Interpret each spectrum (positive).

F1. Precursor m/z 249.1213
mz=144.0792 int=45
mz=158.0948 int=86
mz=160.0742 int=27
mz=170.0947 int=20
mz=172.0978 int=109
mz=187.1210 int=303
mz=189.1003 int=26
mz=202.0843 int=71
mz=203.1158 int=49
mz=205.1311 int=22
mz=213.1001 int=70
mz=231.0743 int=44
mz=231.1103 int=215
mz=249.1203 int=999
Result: Likely formula C13H16N2O3 ([M+H]+, ion C13H17N2O3+). Elutes at 95 s.
Annotated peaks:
144.0792 = C10H10N+ loss of C3H7NO3
158.0948 = C11H12N+ loss of C2H5NO3
160.0742 = C10H10NO+ loss of C3H7NO2
170.0947 = C12H12N+ loss of CH5NO3
172.0978 = C11H12N2+•
187.1210 = C12H15N2+ loss of CH2O3
189.1003 = C11H13N2O+ loss of C2H4O2
202.0843 = C12H12NO2+ loss of CH5NO
203.1158 = C12H15N2O+ loss of CH2O2
205.1311 = C12H17N2O+ loss of CO2
213.1001 = C13H13N2O+ loss of 2 H2O
231.1103 = C13H15N2O2+ loss of H2O
249.1203 = C13H17N2O3+ (precursor)

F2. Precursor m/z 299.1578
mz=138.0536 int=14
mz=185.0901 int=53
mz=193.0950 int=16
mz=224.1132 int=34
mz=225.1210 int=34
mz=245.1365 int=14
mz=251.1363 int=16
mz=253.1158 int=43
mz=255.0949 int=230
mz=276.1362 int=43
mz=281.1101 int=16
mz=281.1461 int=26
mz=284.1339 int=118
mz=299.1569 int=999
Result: Likely formula C14H22N2O5 ([M+H]+, ion C14H23N2O5+). Elutes at 95 s.
Annotated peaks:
138.0536 = C7H8NO2+ loss of C7H15NO3
185.0901 = C8H13N2O3+ loss of C6H10O2
193.0950 = C10H13N2O2+ loss of C4H10O3
224.1132 = C11H16N2O3+•
225.1210 = C11H17N2O3+ loss of C3H6O2
245.1365 = C12H21O5+ loss of C2H2N2
251.1363 = C13H19N2O3+ loss of CH4O2
253.1158 = C12H17N2O4+ loss of C2H6O
255.0949 = C11H15N2O5+ loss of C3H8
281.1461 = C14H21N2O4+ loss of H2O
284.1339 = C13H20N2O5+•
299.1569 = C14H23N2O5+ (precursor)

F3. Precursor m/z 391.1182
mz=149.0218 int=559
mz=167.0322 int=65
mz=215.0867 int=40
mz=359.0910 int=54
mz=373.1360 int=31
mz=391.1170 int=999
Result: Likely formula C14H24O11 ([M+Na]+, ion C14H24NaO11+). Likely class: Organooxygen compounds. This ion alone may not settle the call. Elutes at 98 s.
Annotated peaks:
149.0218 = C8H5O3+
167.0322 = C8H7O4+
215.0867 = C8H16NaO5+ loss of C6H8O6
359.0910 = C13H20NaO10+ loss of CH4O
391.1170 = C14H24NaO11+ (precursor)

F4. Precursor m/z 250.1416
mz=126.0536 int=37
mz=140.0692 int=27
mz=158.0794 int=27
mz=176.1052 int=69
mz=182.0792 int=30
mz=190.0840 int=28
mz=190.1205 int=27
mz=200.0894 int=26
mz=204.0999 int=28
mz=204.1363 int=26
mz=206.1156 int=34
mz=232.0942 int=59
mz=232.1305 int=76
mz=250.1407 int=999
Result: Composition C14H20NO3+; not identified further. Elutes at 99 s.
Annotated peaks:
126.0536 = C6H8NO2+ loss of C8H12O
140.0692 = C7H10NO2+ loss of C7H10O
158.0794 = C7H12NO3+ loss of C7H8
176.1052 = C11H14NO+ loss of C3H6O2
182.0792 = C9H12NO3+ loss of C5H8
190.0840 = C11H12NO2+ loss of C3H8O
190.1205 = C12H16NO+ loss of C2H4O2
204.0999 = C12H14NO2+ loss of C2H6O
204.1363 = C13H18NO+ loss of CH2O2
206.1156 = C12H16NO2+ loss of C2H4O
232.1305 = C14H18NO2+ loss of H2O
250.1407 = C14H20NO3+ (precursor)

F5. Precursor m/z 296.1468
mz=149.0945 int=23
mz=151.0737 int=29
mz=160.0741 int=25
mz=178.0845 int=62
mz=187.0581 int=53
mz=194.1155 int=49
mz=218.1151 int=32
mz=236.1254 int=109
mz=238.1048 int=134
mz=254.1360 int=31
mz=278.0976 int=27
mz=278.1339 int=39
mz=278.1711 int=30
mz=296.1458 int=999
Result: Composition C15H22NO5+; not identified further. Elutes at 100 s.
Annotated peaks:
149.0945 = C10H13O+ loss of C5H9NO4
151.0737 = C9H11O2+ loss of C6H11NO3
160.0741 = C10H10NO+ loss of C5H12O4
178.0845 = C10H12NO2+ loss of C5H10O3
187.0581 = C8H11O5+ loss of C7H11N
194.1155 = C11H16NO2+ loss of C4H6O3
218.1151 = C13H16NO2+ loss of C2H6O3
236.1254 = C13H18NO3+ loss of C2H4O2
238.1048 = C12H16NO4+ loss of C3H6O
254.1360 = C13H20NO4+ loss of C2H2O
296.1458 = C15H22NO5+ (precursor)

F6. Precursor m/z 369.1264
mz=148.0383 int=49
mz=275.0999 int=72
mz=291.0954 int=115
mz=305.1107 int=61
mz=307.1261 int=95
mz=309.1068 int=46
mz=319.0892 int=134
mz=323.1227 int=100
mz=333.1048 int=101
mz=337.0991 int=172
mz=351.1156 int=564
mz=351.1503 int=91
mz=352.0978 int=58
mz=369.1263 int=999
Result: Likely formula C16H20N2O8 ([M+H]+, ion C16H21N2O8+). Elutes at 103 s.
Annotated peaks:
148.0383 = C8H6NO2+
275.0999 = C14H15N2O4+ loss of C2H6O4
291.0954 = C14H15N2O5+ loss of C2H6O3
305.1107 = C15H17N2O5+ loss of CH2O2 + H2O
307.1261 = C15H19N2O5+ loss of CH2O3
319.0892 = C15H15N2O6+ loss of CH6O2
333.1048 = C16H17N2O6+ loss of 2 H2O
337.0991 = C15H17N2O7+ loss of CH4O
351.1156 = C16H19N2O7+ loss of H2O
369.1263 = C16H21N2O8+ (precursor)

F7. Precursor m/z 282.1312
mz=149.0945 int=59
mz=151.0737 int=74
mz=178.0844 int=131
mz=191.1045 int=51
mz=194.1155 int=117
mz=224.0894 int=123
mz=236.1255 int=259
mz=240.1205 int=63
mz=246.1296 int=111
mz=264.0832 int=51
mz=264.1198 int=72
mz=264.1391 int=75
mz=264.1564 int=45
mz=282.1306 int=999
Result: Likely formula C14H19NO5 ([M+H]+, ion C14H20NO5+). Elutes at 104 s.
Structure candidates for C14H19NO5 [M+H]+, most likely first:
CC(=O)C=CC=C(C)C1CNC(C(=O)O)C1CC(=O)O (in silico) 22%
something else 78%
Annotated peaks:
149.0945 = C10H13O+ loss of C4H7NO4
151.0737 = C9H11O2+ loss of C5H9NO3
178.0844 = C10H12NO2+ loss of C4H8O3
191.1045 = C12H15O2+ loss of C2H5NO3
194.1155 = C11H16NO2+ loss of C3H4O3
224.0894 = C11H14NO4+ loss of C3H6O
236.1255 = C13H18NO3+ loss of CH2O2
240.1205 = C12H18NO4+ loss of C2H2O
264.1198 = C14H18NO4+ loss of H2O
282.1306 = C14H20NO5+ (precursor)

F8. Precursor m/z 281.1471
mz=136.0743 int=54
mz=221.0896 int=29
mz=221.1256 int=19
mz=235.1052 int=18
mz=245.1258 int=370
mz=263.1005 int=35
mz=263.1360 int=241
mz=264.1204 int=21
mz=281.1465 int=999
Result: Composition C14H21N2O4+; not identified further. Elutes at 105 s.
Structure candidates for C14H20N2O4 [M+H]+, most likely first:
NCCCC(NC(Cc1ccccc1)C(=O)O)C(=O)O 16%
2,5-bis(propylamino)terephthalic acid, CCCNc1cc(C(=O)O)c(NCCC)cc1C(=O)O 9%
something else 75%
Annotated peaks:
136.0743 = C8H10NO+ loss of C6H11NO3
221.0896 = C11H13N2O3+ loss of C3H8O
221.1256 = C12H17N2O2+ loss of C2H4O2
235.1052 = C12H15N2O3+ loss of C2H6O
245.1258 = C14H17N2O2+ loss of 2 H2O
263.1360 = C14H19N2O3+ loss of H2O
264.1204 = C14H18NO4+ loss of NH3
281.1465 = C14H21N2O4+ (precursor)

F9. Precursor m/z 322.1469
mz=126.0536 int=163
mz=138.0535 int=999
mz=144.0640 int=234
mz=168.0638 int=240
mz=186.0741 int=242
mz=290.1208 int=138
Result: Likely formula C13H23NO8 ([M+H]+, ion C13H24NO8+). Likely class: Organooxygen compounds. Elutes at 105 s.
Structure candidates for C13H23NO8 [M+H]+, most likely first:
COC(=O)C(C)OC1C(O)C(CO)OC(OC)C1NC(C)=O 30%
CC(=O)NC1C(OCCCCC(=O)O)OC(CO)C(O)C1O 3%
something else 67%
Annotated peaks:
126.0536 = C6H8NO2+ loss of C7H16O6
138.0535 = C7H8NO2+ loss of C6H16O6
144.0640 = C6H10NO3+ loss of C7H14O5
168.0638 = C8H10NO3+ loss of C5H14O5
186.0741 = C8H12NO4+ loss of C5H12O4
290.1208 = C12H20NO7+ loss of CH4O

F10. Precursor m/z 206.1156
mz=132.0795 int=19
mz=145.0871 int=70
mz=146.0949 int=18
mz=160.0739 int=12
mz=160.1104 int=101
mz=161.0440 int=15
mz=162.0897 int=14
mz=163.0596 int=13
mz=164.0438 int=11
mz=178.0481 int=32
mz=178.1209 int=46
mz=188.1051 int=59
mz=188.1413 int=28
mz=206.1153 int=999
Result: Composition C12H16NO2+; not identified further. Elutes at 105 s.
Annotated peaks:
132.0795 = C9H10N+ loss of C3H6O2
145.0871 = C10H11N+•
146.0949 = C10H12N+ loss of C2H4O2
160.0739 = C10H10NO+ loss of C2H6O
160.1104 = C11H14N+ loss of CH2O2
162.0897 = C10H12NO+ loss of C2H4O
178.1209 = C11H16NO+ loss of CO
188.1051 = C12H14NO+ loss of H2O
206.1153 = C12H16NO2+ (precursor)

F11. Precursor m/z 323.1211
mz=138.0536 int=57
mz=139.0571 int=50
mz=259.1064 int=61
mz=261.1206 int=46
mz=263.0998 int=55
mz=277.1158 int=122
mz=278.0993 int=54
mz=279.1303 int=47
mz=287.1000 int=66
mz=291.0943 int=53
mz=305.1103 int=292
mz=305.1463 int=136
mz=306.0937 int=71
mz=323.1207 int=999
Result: Composition C15H19N2O6+; not identified further. Elutes at 106 s.
Annotated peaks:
138.0536 = C7H8NO2+ loss of C8H11NO4
261.1206 = C14H17N2O3+ loss of CH2O3
263.0998 = C13H15N2O4+ loss of C2H4O2
277.1158 = C14H17N2O4+ loss of CH2O2
278.0993 = C14H16NO5+ loss of CH3NO
279.1303 = C14H19N2O4+ loss of CO2
287.1000 = C15H15N2O4+ loss of 2 H2O
291.0943 = C14H15N2O5+ loss of CH4O
305.1103 = C15H17N2O5+ loss of H2O
306.0937 = C15H16NO6+ loss of NH3
323.1207 = C15H19N2O6+ (precursor)

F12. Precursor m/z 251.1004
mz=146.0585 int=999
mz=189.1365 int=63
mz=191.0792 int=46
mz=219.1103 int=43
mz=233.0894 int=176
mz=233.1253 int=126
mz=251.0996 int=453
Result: Composition C12H15N2O4+; not identified further. Elutes at 108 s.
Annotated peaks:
146.0585 = C9H8NO+ loss of C3H7NO3
191.0792 = C10H11N2O2+ loss of C2H4O2
233.0894 = C12H13N2O3+ loss of H2O
251.0996 = C12H15N2O4+ (precursor)

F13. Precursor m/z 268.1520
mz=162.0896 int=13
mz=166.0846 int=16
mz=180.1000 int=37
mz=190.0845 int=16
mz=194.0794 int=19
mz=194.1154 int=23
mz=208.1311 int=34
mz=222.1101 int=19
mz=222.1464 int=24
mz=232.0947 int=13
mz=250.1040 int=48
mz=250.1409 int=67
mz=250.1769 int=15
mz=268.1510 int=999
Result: Composition C14H22NO4+; not identified further. Elutes at 108 s.
Structure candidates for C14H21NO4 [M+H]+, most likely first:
3,5-diethoxycarbonyl-1,4-dihydrocollidine, CCOC(=O)C1=C(C)NC(C)=C(C(=O)OCC)C1C 12%
CC(C)CC(NCCc1ccc(O)c(O)c1)C(=O)O 5%
something else 83%
Annotated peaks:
162.0896 = C10H12NO+ loss of C4H10O3
166.0846 = C9H12NO2+ loss of C5H10O2
180.1000 = C10H14NO2+ loss of C4H8O2
190.0845 = C11H12NO2+ loss of C3H10O2
194.0794 = C10H12NO3+ loss of C4H10O
194.1154 = C11H16NO2+ loss of C3H6O2
208.1311 = C12H18NO2+ loss of C2H4O2
222.1101 = C12H16NO3+ loss of C2H6O
222.1464 = C13H20NO2+ loss of CH2O2
250.1409 = C14H20NO3+ loss of H2O
268.1510 = C14H22NO4+ (precursor)

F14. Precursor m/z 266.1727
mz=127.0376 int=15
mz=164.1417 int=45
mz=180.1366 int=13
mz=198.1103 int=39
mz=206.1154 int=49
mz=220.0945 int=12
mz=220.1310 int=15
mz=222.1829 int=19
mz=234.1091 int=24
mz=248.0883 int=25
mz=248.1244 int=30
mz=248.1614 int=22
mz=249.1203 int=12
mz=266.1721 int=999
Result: Best ion formula, uncertain: C15H24NO3+. Elutes at 110 s.
Annotated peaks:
127.0376 = C6H7O3+ loss of C9H17N
164.1417 = C11H18N+ loss of C4H6O3
180.1366 = C11H18NO+ loss of C4H6O2
198.1103 = C10H16NO3+ loss of C5H8
206.1154 = C12H16NO2+ loss of C3H8O
220.1310 = C13H18NO2+ loss of C2H6O
222.1829 = C14H24NO+ loss of CO2
248.1614 = C15H22NO2+ loss of H2O
266.1721 = C15H24NO3+ (precursor)

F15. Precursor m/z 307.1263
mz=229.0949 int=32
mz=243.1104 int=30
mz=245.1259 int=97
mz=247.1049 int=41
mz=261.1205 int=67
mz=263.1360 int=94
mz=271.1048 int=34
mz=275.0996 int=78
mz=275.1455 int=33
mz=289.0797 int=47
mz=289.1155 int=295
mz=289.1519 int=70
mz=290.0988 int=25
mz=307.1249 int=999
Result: Composition C15H19N2O5+; not identified further. Elutes at 110 s.
Annotated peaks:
229.0949 = C13H13N2O2+ loss of C2H6O3
243.1104 = C14H15N2O2+ loss of CH2O2 + H2O
245.1259 = C14H17N2O2+ loss of CH2O3
247.1049 = C13H15N2O3+ loss of C2H4O2
261.1205 = C14H17N2O3+ loss of CH2O2
263.1360 = C14H19N2O3+ loss of CO2
271.1048 = C15H15N2O3+ loss of 2 H2O
275.0996 = C14H15N2O4+ loss of CH4O
289.1155 = C15H17N2O4+ loss of H2O
290.0988 = C15H16NO5+ loss of NH3
307.1249 = C15H19N2O5+ (precursor)

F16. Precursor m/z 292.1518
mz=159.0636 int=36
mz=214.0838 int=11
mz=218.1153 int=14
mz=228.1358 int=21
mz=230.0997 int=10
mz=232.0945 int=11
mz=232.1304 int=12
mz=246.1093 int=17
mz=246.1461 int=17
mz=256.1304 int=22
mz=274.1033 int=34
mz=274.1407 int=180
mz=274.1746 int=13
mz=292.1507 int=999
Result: Likely formula C16H21NO4 ([M+H]+, ion C16H22NO4+). Elutes at 110 s.
Structure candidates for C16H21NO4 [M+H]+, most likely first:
O=C1CC2CC3C(=O)C4(O)N5CCCC13C4(C2)C(O)CC5 8%
O=C1C=C2C(O)(CCCN3CCC4=CCC(O)CC423)CO1 4%
something else 88%
Annotated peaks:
159.0636 = C7H11O4+ loss of C9H11N
214.0838 = C13H12NO2+ loss of C3H10O2
218.1153 = C13H16NO2+ loss of C3H6O2
228.1358 = C15H18NO+ loss of CH2O2 + H2O
232.0945 = C13H14NO3+ loss of C3H8O
232.1304 = C14H18NO2+ loss of C2H4O2
246.1093 = C14H16NO3+ loss of C2H6O
246.1461 = C15H20NO2+ loss of CH2O2
256.1304 = C16H18NO2+ loss of 2 H2O
274.1407 = C16H20NO3+ loss of H2O
292.1507 = C16H22NO4+ (precursor)

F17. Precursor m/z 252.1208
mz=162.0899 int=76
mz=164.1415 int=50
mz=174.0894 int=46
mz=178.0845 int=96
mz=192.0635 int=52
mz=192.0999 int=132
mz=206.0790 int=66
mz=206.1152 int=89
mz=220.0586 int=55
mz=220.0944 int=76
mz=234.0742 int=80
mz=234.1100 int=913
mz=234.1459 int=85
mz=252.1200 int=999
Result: Likely formula C13H17NO4 ([M+H]+, ion C13H18NO4+). Elutes at 111 s.
Annotated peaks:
162.0899 = C10H12NO+ loss of C3H6O3
164.1415 = C11H18N+ loss of C2O4
174.0894 = C11H12NO+ loss of C2H6O3
178.0845 = C10H12NO2+ loss of C3H6O2
192.0635 = C10H10NO3+ loss of C3H8O
192.0999 = C11H14NO2+ loss of C2H4O2
206.0790 = C11H12NO3+ loss of C2H6O
206.1152 = C12H16NO2+ loss of CH2O2
220.0944 = C12H14NO3+ loss of CH4O
234.1100 = C13H16NO3+ loss of H2O
252.1200 = C13H18NO4+ (precursor)

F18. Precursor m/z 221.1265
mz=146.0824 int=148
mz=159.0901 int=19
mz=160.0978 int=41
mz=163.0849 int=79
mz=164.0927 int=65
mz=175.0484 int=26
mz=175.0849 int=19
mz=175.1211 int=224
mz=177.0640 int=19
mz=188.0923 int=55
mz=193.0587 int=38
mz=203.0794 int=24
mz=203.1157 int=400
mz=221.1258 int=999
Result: Composition C12H17N2O2+; not identified further. Elutes at 114 s.
Annotated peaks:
146.0824 = C9H10N2+•
159.0901 = C10H11N2+ loss of C2H6O2
160.0978 = C10H12N2+•
163.0849 = C9H11N2O+ loss of C3H6O
164.0927 = C9H12N2O+•
175.0849 = C10H11N2O+ loss of C2H6O
175.1211 = C11H15N2+ loss of CH2O2
177.0640 = C9H9N2O2+ loss of C3H8
188.0923 = C11H12N2O+•
203.1157 = C12H15N2O+ loss of H2O
221.1258 = C12H17N2O2+ (precursor)

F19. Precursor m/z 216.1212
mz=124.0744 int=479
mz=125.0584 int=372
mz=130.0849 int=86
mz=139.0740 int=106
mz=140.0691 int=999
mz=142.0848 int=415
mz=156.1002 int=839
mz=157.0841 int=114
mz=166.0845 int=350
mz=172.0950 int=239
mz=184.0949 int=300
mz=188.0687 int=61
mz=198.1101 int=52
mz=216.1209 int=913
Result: Likely formula C10H17NO4 ([M+H]+, ion C10H18NO4+). Elutes at 115 s.
Annotated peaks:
124.0744 = C7H10NO+ loss of C3H8O3
125.0584 = C7H9O2+ loss of C3H9NO2
130.0849 = C6H12NO2+ loss of C4H6O2
139.0740 = C8H11O2+ loss of C2H7NO2
140.0691 = C7H10NO2+ loss of C3H8O2
142.0848 = C7H12NO2+ loss of C3H6O2
156.1002 = C8H14NO2+ loss of C2H4O2
157.0841 = C8H13O3+ loss of C2H5NO
166.0845 = C9H12NO2+ loss of CH6O2
172.0950 = C8H14NO3+ loss of C2H4O
184.0949 = C9H14NO3+ loss of CH4O
198.1101 = C10H16NO3+ loss of H2O
216.1209 = C10H18NO4+ (precursor)

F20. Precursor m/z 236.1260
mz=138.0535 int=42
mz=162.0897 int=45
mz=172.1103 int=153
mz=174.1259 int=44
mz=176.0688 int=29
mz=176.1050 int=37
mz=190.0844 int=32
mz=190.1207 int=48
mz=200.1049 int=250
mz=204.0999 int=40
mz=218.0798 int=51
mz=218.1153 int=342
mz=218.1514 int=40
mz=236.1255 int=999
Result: Likely formula C13H17NO3 ([M+H]+, ion C13H18NO3+). Elutes at 116 s.
Structure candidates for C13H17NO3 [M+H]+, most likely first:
Virosine B, O=C1C=C2CC3C(O)CC2(O1)C1CCCCN31 8%
O=C1C=C2CC(O)C3CC2(O1)C1CCCCN31 4%
something else 88%
Annotated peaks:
138.0535 = C7H8NO2+ loss of C6H10O
162.0897 = C10H12NO+ loss of C3H6O2
172.1103 = C12H14N+ loss of CH2O2 + H2O
174.1259 = C12H16N+ loss of CH2O3
176.0688 = C10H10NO2+ loss of C3H8O
176.1050 = C11H14NO+ loss of C2H4O2
190.0844 = C11H12NO2+ loss of C2H6O
190.1207 = C12H16NO+ loss of CH2O2
200.1049 = C13H14NO+ loss of 2 H2O
204.0999 = C12H14NO2+ loss of CH4O
218.1153 = C13H16NO2+ loss of H2O
236.1255 = C13H18NO3+ (precursor)

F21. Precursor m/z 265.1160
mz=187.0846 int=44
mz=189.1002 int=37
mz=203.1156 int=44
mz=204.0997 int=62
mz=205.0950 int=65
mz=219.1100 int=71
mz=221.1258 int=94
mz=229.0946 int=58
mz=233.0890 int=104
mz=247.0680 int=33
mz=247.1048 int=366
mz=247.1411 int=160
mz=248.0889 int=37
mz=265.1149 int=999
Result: Composition C13H17N2O4+; not identified further. Elutes at 120 s.
Annotated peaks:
187.0846 = C11H11N2O+ loss of C2H6O3
189.1002 = C11H13N2O+ loss of C2H4O3
203.1156 = C12H15N2O+ loss of CH2O3
204.0997 = C12H14NO2+ loss of CH3NO2
205.0950 = C11H13N2O2+ loss of C2H4O2
219.1100 = C12H15N2O2+ loss of CH2O2
221.1258 = C12H17N2O2+ loss of CO2
229.0946 = C13H13N2O2+ loss of 2 H2O
233.0890 = C12H13N2O3+ loss of CH4O
247.1048 = C13H15N2O3+ loss of H2O
248.0889 = C13H14NO4+ loss of NH3
265.1149 = C13H17N2O4+ (precursor)

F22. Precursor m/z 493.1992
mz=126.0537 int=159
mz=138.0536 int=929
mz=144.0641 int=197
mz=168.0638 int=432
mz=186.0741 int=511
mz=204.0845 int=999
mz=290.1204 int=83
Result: Likely formula C20H32N2O12 ([M+H]+, ion C20H33N2O12+). Likely class: Organooxygen compounds. Elutes at 120 s.
Annotated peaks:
126.0537 = C6H8NO2+
138.0536 = C7H8NO2+
144.0641 = C6H10NO3+
168.0638 = C8H10NO3+
186.0741 = C8H12NO4+
204.0845 = C8H14NO5+
290.1204 = C12H20NO7+

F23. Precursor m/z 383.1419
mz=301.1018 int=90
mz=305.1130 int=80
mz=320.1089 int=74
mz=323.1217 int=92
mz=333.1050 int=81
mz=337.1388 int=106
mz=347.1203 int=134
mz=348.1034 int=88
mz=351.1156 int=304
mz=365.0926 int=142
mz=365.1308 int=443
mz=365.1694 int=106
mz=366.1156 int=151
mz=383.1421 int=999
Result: Best ion formula, uncertain: C17H23N2O8+. Elutes at 121 s.
Annotated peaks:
320.1089 = C16H18NO6+ loss of CH5NO2
333.1050 = C16H17N2O6+ loss of CH6O2
347.1203 = C17H19N2O6+ loss of 2 H2O
348.1034 = C17H18NO7+ loss of H2O + NH3
351.1156 = C16H19N2O7+ loss of CH4O
365.1308 = C17H21N2O7+ loss of H2O
366.1156 = C17H20NO8+ loss of NH3
383.1421 = C17H23N2O8+ (precursor)

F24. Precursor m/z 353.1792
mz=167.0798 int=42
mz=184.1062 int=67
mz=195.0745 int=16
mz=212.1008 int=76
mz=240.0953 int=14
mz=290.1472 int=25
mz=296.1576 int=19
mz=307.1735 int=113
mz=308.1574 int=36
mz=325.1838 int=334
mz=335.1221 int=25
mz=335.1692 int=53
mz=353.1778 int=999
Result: Composition C16H25N4O5+; not identified further. Elutes at 124 s.
Annotated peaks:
167.0798 = C8H11N2O2+ loss of C8H14N2O3
184.1062 = C8H14N3O2+ loss of C8H11NO3
195.0745 = C9H11N2O3+ loss of C7H14N2O2
212.1008 = C9H14N3O3+ loss of C7H11NO2
240.0953 = C10H14N3O4+ loss of C6H11NO
290.1472 = C15H20N3O3+ loss of CH5NO2
296.1576 = C14H22N3O4+ loss of C2H3NO
307.1735 = C15H23N4O3+ loss of CH2O2
308.1574 = C15H22N3O4+ loss of CH3NO
325.1838 = C15H25N4O4+ loss of CO
353.1778 = C16H25N4O5+ (precursor)

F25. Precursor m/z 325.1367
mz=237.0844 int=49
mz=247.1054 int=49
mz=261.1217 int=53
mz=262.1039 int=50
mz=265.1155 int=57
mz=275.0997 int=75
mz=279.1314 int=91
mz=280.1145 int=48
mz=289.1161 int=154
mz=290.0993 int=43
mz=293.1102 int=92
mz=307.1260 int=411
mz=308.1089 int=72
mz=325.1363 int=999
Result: Composition C15H21N2O6+; not identified further. Elutes at 125 s.
Annotated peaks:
237.0844 = C11H13N2O4+ loss of C4H8O2
247.1054 = C13H15N2O3+ loss of C2H6O3
261.1217 = C14H17N2O3+ loss of CH2O2 + H2O
262.1039 = C14H16NO4+ loss of CH5NO2
265.1155 = C13H17N2O4+ loss of C2H4O2
275.0997 = C14H15N2O4+ loss of CH6O2
279.1314 = C14H19N2O4+ loss of CH2O2
280.1145 = C14H18NO5+ loss of CH3NO
289.1161 = C15H17N2O4+ loss of 2 H2O
290.0993 = C15H16NO5+ loss of H2O + NH3
293.1102 = C14H17N2O5+ loss of CH4O
307.1260 = C15H19N2O5+ loss of H2O
308.1089 = C15H18NO6+ loss of NH3
325.1363 = C15H21N2O6+ (precursor)

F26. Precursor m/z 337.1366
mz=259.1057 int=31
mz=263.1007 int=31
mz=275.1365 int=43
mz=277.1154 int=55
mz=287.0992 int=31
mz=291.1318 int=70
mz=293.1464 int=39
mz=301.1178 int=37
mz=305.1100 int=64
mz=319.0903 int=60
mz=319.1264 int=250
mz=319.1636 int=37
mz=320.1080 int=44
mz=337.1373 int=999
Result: Composition C16H21N2O6+; not identified further. Elutes at 126 s.
Annotated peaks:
259.1057 = C14H15N2O3+ loss of C2H6O3
263.1007 = C13H15N2O4+ loss of C3H6O2
275.1365 = C15H19N2O3+ loss of CH2O3
277.1154 = C14H17N2O4+ loss of C2H4O2
287.0992 = C15H15N2O4+ loss of CH6O2
291.1318 = C15H19N2O4+ loss of CH2O2
293.1464 = C15H21N2O4+ loss of CO2
305.1100 = C15H17N2O5+ loss of CH4O
319.1264 = C16H19N2O5+ loss of H2O
337.1373 = C16H21N2O6+ (precursor)

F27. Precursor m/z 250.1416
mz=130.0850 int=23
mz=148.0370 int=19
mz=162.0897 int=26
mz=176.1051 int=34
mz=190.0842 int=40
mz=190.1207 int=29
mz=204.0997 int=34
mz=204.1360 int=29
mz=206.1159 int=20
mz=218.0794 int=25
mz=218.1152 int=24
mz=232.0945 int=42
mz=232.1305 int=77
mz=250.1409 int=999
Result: Composition C14H20NO3+; not identified further. Elutes at 126 s.
Annotated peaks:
130.0850 = C6H12NO2+ loss of C8H8O
148.0370 = C8H6NO2+ loss of C6H14O
162.0897 = C10H12NO+ loss of C4H8O2
176.1051 = C11H14NO+ loss of C3H6O2
190.0842 = C11H12NO2+ loss of C3H8O
190.1207 = C12H16NO+ loss of C2H4O2
204.0997 = C12H14NO2+ loss of C2H6O
204.1360 = C13H18NO+ loss of CH2O2
206.1159 = C12H16NO2+ loss of C2H4O
218.1152 = C13H16NO2+ loss of CH4O
232.1305 = C14H18NO2+ loss of H2O
250.1409 = C14H20NO3+ (precursor)

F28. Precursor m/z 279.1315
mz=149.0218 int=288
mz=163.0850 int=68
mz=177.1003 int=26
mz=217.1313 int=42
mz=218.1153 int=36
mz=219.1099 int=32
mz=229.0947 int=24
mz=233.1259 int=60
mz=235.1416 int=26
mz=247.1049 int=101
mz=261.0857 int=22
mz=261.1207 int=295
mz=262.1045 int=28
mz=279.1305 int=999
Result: Composition C14H19N2O4+; not identified further. Elutes at 128 s.
Annotated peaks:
149.0218 = C8H5O3+ loss of C6H14N2O
163.0850 = C9H11N2O+ loss of C5H8O3
177.1003 = C10H13N2O+ loss of C4H6O3
217.1313 = C13H17N2O+ loss of CH2O3
218.1153 = C13H16NO2+ loss of CH3NO2
219.1099 = C12H15N2O2+ loss of C2H4O2
229.0947 = C13H13N2O2+ loss of CH6O2
233.1259 = C13H17N2O2+ loss of CH2O2
235.1416 = C13H19N2O2+ loss of CO2
247.1049 = C13H15N2O3+ loss of CH4O
261.1207 = C14H17N2O3+ loss of H2O
262.1045 = C14H16NO4+ loss of NH3
279.1305 = C14H19N2O4+ (precursor)

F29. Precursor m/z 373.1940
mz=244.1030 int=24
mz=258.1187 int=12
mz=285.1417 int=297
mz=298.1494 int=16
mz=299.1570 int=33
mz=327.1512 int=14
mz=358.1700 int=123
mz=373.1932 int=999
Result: Likely formula C17H28N2O7 ([M+H]+, ion C17H29N2O7+). Likely class: Carboxylic acids and derivatives. Elutes at 129 s.
Annotated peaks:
285.1417 = C13H21N2O5+ loss of C4H8O2
299.1570 = C14H23N2O5+ loss of C3H6O2
327.1512 = C15H23N2O6+ loss of C2H6O
358.1700 = C16H26N2O7+•
373.1932 = C17H29N2O7+ (precursor)

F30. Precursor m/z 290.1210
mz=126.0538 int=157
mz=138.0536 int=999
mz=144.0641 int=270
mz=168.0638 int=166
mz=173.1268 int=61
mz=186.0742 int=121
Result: Composition C12H20NO7+; not identified further. Likely class: Organooxygen compounds. Elutes at 132 s.
Annotated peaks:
126.0538 = C6H8NO2+ loss of C6H12O5
138.0536 = C7H8NO2+ loss of C5H12O5
144.0641 = C6H10NO3+ loss of C6H10O4
168.0638 = C8H10NO3+ loss of C4H10O4
186.0742 = C8H12NO4+ loss of C4H8O3

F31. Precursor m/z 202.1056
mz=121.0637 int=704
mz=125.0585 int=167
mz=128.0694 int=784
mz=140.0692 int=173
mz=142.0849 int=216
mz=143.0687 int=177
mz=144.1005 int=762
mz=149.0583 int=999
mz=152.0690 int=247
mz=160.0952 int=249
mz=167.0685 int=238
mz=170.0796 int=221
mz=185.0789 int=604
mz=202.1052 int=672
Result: Composition C9H16NO4+; not identified further. Elutes at 132 s.
Annotated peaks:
121.0637 = C8H9O+ loss of CH7NO3
125.0585 = C7H9O2+ loss of C2H7NO2
128.0694 = C6H10NO2+ loss of C3H6O2
140.0692 = C7H10NO2+ loss of C2H6O2
142.0849 = C7H12NO2+ loss of C2H4O2
143.0687 = C7H11O3+ loss of C2H5NO
144.1005 = C7H14NO2+ loss of C2H2O2
149.0583 = C9H9O2+ loss of 2 H2O + NH3
152.0690 = C8H10NO2+ loss of CH6O2
160.0952 = C7H14NO3+ loss of C2H2O
167.0685 = C9H11O3+ loss of H2O + NH3
170.0796 = C8H12NO3+ loss of CH4O
185.0789 = C9H13O4+ loss of NH3
202.1052 = C9H16NO4+ (precursor)

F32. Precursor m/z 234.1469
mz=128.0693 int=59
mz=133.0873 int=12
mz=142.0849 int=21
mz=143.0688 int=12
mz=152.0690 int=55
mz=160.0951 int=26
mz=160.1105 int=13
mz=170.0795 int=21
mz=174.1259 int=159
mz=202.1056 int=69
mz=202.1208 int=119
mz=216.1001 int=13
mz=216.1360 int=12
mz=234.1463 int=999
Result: Composition C14H20NO2+; not identified further. Elutes at 133 s.
Annotated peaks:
128.0693 = C6H10NO2+ loss of C8H10
142.0849 = C7H12NO2+ loss of C7H8
152.0690 = C8H10NO2+ loss of C6H10
160.1105 = C11H14N+ loss of C3H6O2
174.1259 = C12H16N+ loss of C2H4O2
202.1208 = C13H16NO+ loss of CH4O
216.1360 = C14H18NO+ loss of H2O
234.1463 = C14H20NO2+ (precursor)

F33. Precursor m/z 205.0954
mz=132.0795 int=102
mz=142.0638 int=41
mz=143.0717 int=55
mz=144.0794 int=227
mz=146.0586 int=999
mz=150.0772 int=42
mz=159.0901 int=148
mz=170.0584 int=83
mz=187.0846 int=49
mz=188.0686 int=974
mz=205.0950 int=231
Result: Level 2: Tryptophan | C11H12N2O2 | [M+H]+ | c12ccccc1c(CC(N)C(=O)O)c[nH]2 The isomer O=C(O)CNCc1c[nH]c2ccccc12 fits about as well. Elutes at 134 s.
Annotated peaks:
132.0795 = C9H10N+ loss of C2H3NO2
142.0638 = C10H8N+ loss of CH5NO2
144.0794 = C10H10N+ loss of CH3NO2
146.0586 = C9H8NO+ loss of C2H5NO
159.0901 = C10H11N2+ loss of CH2O2
170.0584 = C11H8NO+ loss of H2O + NH3
188.0686 = C11H10NO2+ loss of NH3
205.0950 = C11H13N2O2+ (precursor)

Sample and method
Listed for the study as a whole: Synechococcus, environmental samples
Acquired on: Orbitrap Fusion
Preparation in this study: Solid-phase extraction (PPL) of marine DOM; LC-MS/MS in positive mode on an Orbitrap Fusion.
Study design: Interlaboratory comparison of LC-MS analysis of marine dissolved organic matter and algal extracts. Samples include an algal extract, a marine DOM sample and dilutions of the algal extract in the marine DOM matrix, measured in positive mode.
Method: positive mode MS2, Orbitrap Fusion
Material: algal extract diluted in marine DOM
Study: DOM Interlab-LCMS 2021 - lab20
Tags: DOM, Inter-Lab study
